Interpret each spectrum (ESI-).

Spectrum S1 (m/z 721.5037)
152.996 : 5 C3H6O5P-, 227.202 : 9 C14H27O2-, 255.233 : 100 C16H31O2-, 721.505 : 17 C38H74O10P- precursor
Call: PG 16:0_16:0, C38H75O10P, [M-H]-; phosphatidylglycerol (or its isomer BMP) by its class-specific fragments.

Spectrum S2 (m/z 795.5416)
78.959 : 17 O3P-, 96.970 : 12 H2O4P-, 223.002 : 6 C6H8O7P-, 241.012 : 39 C6H10O8P-, 255.233 : 100 C16H31O2-, 377.246 : 70 C19H38O5P-
539.299 : 13 C25H48O10P-, 795.542 : 90 C41H80O12P- precursor
Call: [M-H]- of PI O-32:0, C41H81O12P.

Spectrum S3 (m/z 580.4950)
155.839 : 9, 237.222 : 16 C16H29O-, 280.265 : 58 C18H34NO-, 285.179 : 9, 296.258 : 17, 363.039 : 10
487.579 : 12, 534.491 : 100 C34H64NO3- (CH2O2 lost), 552.415 : 11
Call: Ion formula C35H66NO5-; adduct and structure open.

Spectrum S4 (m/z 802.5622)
168.043 : 5 C4H11NO4P-, 253.217 : 100 C16H29O2-, 255.233 : 28 C16H31O2-, 279.233 : 58 C18H31O2-, 281.249 : 63 C18H33O2-, 742.541 : 27 C41H77NO8P- (C2H4O2 lost)
Call: Level 3: PC 34:2 | C42H80NO8P | [M+HCOO]-. Only the total of carbons and double bonds is known.

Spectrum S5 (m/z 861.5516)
78.959 : 15 O3P-, 96.969 : 4 H2O4P-, 152.996 : 24 C3H6O5P-, 223.001 : 15 C6H8O7P-, 241.012 : 57 C6H10O8P-, 255.233 : 20 C16H31O2-
259.022 : 6 C6H12O9P-, 279.233 : 54 C18H31O2-, 281.249 : 23 C18H33O2-, 283.264 : 53 C18H35O2-, 297.038 : 7 C9H14O9P-, 307.264 : 21 C20H35O2-
315.049 : 4 C9H16O10P-, 391.225 : 3 C19H36O6P-, 417.242 : 4, 419.257 : 11 C21H40O6P-, 579.295 : 3 C27H48O11P-, 581.311 : 8 C27H50O11P-
861.553 : 100 C45H82O13P- precursor
Call: phosphatidylinositol; PI 36:2; C45H83O13P; [M-H]-.

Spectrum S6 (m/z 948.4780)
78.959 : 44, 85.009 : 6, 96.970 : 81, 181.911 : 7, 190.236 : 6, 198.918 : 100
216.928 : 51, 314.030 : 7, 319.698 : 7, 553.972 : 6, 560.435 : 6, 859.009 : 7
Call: Unknown.

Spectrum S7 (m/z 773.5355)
152.996 : 4 C3H6O5P-, 281.249 : 100 C18H33O2-, 773.536 : 11 C42H78O10P- precursor
Call: Head-group and chain ions give phosphatidylglycerol (or its isomer BMP): PG 18:1_18:1, C42H79O10P, [M-H]-.

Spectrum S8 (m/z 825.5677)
307.264 : 100 C20H35O2-, 308.267 : 4, 825.566 : 9 C46H82O10P- precursor
Call: phosphatidylglycerol (or its isomer BMP); PG 20:2_20:2; C46H83O10P; [M-H]-.

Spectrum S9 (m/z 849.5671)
152.995 : 10 C3H6O5P-, 281.248 : 16 C18H33O2-, 305.247 : 14, 307.265 : 100 C20H35O2-, 309.278 : 11, 331.263 : 57 C22H35O2-
333.280 : 22 C22H37O2-, 598.006 : 10, 675.187 : 10, 849.563 : 47 C48H82O10P- precursor
Call: Level 3: PG 20:2_22:4 | C48H83O10P | [M-H]-.

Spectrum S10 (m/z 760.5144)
78.959 : 27 O3P-, 96.969 : 4 H2O4P-, 152.996 : 66 C3H6O5P-, 253.218 : 11 C16H29O2-, 255.233 : 100 C16H31O2-, 281.249 : 36 C18H33O2-
283.264 : 36 C18H35O2-, 391.225 : 36 C19H36O6P-, 409.236 : 16 C19H38O7P-, 417.242 : 8, 419.257 : 13 C21H40O6P-, 437.267 : 7 C21H42O7P-
673.483 : 39 C37H70O8P- (C3H5NO2 lost), 674.486 : 5, 760.514 : 5 C40H75NO10P- precursor
Call: Fragments are those of a phosphatidylserine. Mass fits PS 16:0_18:1, C40H76NO10P, as [M-H]-.

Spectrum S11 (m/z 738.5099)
140.012 : 5 C2H7NO4P-, 196.038 : 5 C5H11NO5P-, 255.233 : 57 C16H31O2-, 259.242 : 9 C19H31-, 303.233 : 100 C20H31O2-, 304.236 : 5
452.277 : 7 C21H43NO7P-, 738.509 : 7 C41H73NO8P- precursor
Call: Level 3: PE 16:0_20:4 | C41H74NO8P | [M-H]-.

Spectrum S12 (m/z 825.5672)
95.058 : 4, 152.996 : 9 C3H6O5P-, 281.248 : 85 C18H33O2-, 305.248 : 100 C20H33O2-, 307.265 : 93 C20H35O2-, 309.280 : 99 C20H37O2-
333.280 : 99 C22H37O2-, 392.449 : 5, 597.025 : 6, 825.572 : 38 C46H82O10P- precursor
Call: PG 40:4, C46H83O10P, [M-H]-; phosphatidylglycerol (or its isomer BMP) by its class-specific fragments.

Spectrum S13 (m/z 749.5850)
78.959 : 26 O3P-, 168.043 : 59 C4H11NO4P-, 255.233 : 6 C16H31O2-, 256.237 : 5, 281.249 : 13 C18H33O2-, 282.252 : 14
283.255 : 6, 689.562 : 100 C38H78N2O6P- (C2H4O2 lost), 690.566 : 7
Call: Level 3: SM 34:0;O2 | C39H81N2O6P | [M+HCOO]-.

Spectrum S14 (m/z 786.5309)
78.959 : 44 O3P-, 96.970 : 8 H2O4P-, 152.996 : 87 C3H6O5P-, 227.201 : 11 C14H27O2-, 253.217 : 59 C16H29O2-, 255.233 : 38 C16H31O2-
279.233 : 30 C18H31O2-, 281.249 : 100 C18H33O2-, 282.252 : 5, 283.264 : 78 C18H35O2-, 307.264 : 8 C20H35O2-, 309.280 : 36 C20H37O2-
391.226 : 7 C19H36O6P-, 417.241 : 19 C21H38O6P-, 419.257 : 22, 435.251 : 7 C21H40O7P-, 437.268 : 11 C21H42O7P-, 445.273 : 10 C23H42O6P-
688.494 : 17 C37H71NO8P- (C5H6O2 lost), 699.497 : 48 C39H72O8P- (C3H5NO2 lost), 700.504 : 6, 786.538 : 9 C42H77NO10P- precursor
Call: PS 36:2, C42H78NO10P, [M-H]-; phosphatidylserine by its class-specific fragments. Only the total of carbons and double bonds is known.

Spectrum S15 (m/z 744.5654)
59.013 : 24 C2H3O2-, 71.013 : 34 C3H3O2-, 89.024 : 100 C3H5O3-, 101.024 : 64 C4H5O3-, 113.024 : 24 C5H5O3-, 119.035 : 33 C4H7O4-
143.035 : 6 C6H7O4-, 161.045 : 6 C6H9O5-, 179.056 : 8 C6H11O6-, 255.233 : 26 C16H31O2-, 280.264 : 13 C18H34NO-, 536.506 : 46 C34H66NO3-
698.559 : 72 C40H76NO8- (CH2O2 lost)
Call: Ion formula C41H78NO10-; adduct and structure open.

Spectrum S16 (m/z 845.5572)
78.959 : 5 O3P-, 96.960 : 9, 112.985 : 5, 152.996 : 12 C3H6O5P-, 241.012 : 15 C6H10O8P-, 253.218 : 11 C16H29O2-
255.233 : 31 C16H31O2-, 281.249 : 100 C18H33O2-, 283.264 : 6 C18H35O2-, 305.249 : 38 C20H33O2-, 377.245 : 25 C19H38O5P-, 539.301 : 5 C25H48O10P-
747.519 : 48 C40H76O10P- (C5H6O2 lost), 845.558 : 39 C45H82O12P- precursor
Call: Ion C45H82O12P-, likely [M-H]- of C45H83O12P; structure open.

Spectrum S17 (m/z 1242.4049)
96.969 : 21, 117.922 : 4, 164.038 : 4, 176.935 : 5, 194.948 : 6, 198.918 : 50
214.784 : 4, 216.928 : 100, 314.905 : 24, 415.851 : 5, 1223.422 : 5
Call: No annotation.

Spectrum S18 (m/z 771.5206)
152.996 : 8 C3H6O5P-, 255.233 : 39 C16H31O2-, 305.249 : 100 C20H33O2-, 306.252 : 4, 771.520 : 22 C42H76O10P- precursor
Call: [M-H]- of PG 16:0_20:3, C42H77O10P (rule-based lipid annotation).

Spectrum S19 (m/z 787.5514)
68.091 : 4, 269.250 : 5 C17H33O2-, 281.248 : 100 C18H33O2-, 282.251 : 4, 295.264 : 95 C19H35O2-, 307.263 : 6 C20H35O2-
571.451 : 6 C33H64O5P-, 787.552 : 22 C43H80O10P- precursor
Call: Ion C43H80O10P-, likely [M-H]- of C43H81O10P; structure open.

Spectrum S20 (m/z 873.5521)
78.958 : 16 O3P-, 96.969 : 7 H2O4P-, 152.996 : 25 C3H6O5P-, 223.002 : 15 C6H8O7P-, 241.012 : 66 C6H10O8P-, 269.249 : 21 C17H33O2-
281.247 : 13 C18H33O2-, 282.253 : 9, 283.264 : 70 C18H35O2-, 291.233 : 62 C19H31O2-, 297.038 : 9 C9H14O9P-, 305.249 : 30 C20H33O2-
405.240 : 8 C20H38O6P-, 419.257 : 12 C21H40O6P-, 567.292 : 3 C26H48O11P-, 581.311 : 7 C27H50O11P-, 775.548 : 8 C42H80O10P- (C4H2O3 lost), 873.555 : 100 C46H82O13P- precursor
Call: Level 3: PI 18:0_19:3 | C46H83O13P | [M-H]-. Double-bond positions are not determined.

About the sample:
Sample origin: Homo sapiens
Mass spectrometer: Thermo Q Exactive Orbitrap
Study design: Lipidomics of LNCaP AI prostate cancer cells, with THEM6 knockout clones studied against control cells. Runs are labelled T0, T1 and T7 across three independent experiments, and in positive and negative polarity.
Strain: LNCaP AI
Method: negative polarity, reversed-phase C18
Material: LNCaP AI cells
Extract: butanol-methanol (1:1)
This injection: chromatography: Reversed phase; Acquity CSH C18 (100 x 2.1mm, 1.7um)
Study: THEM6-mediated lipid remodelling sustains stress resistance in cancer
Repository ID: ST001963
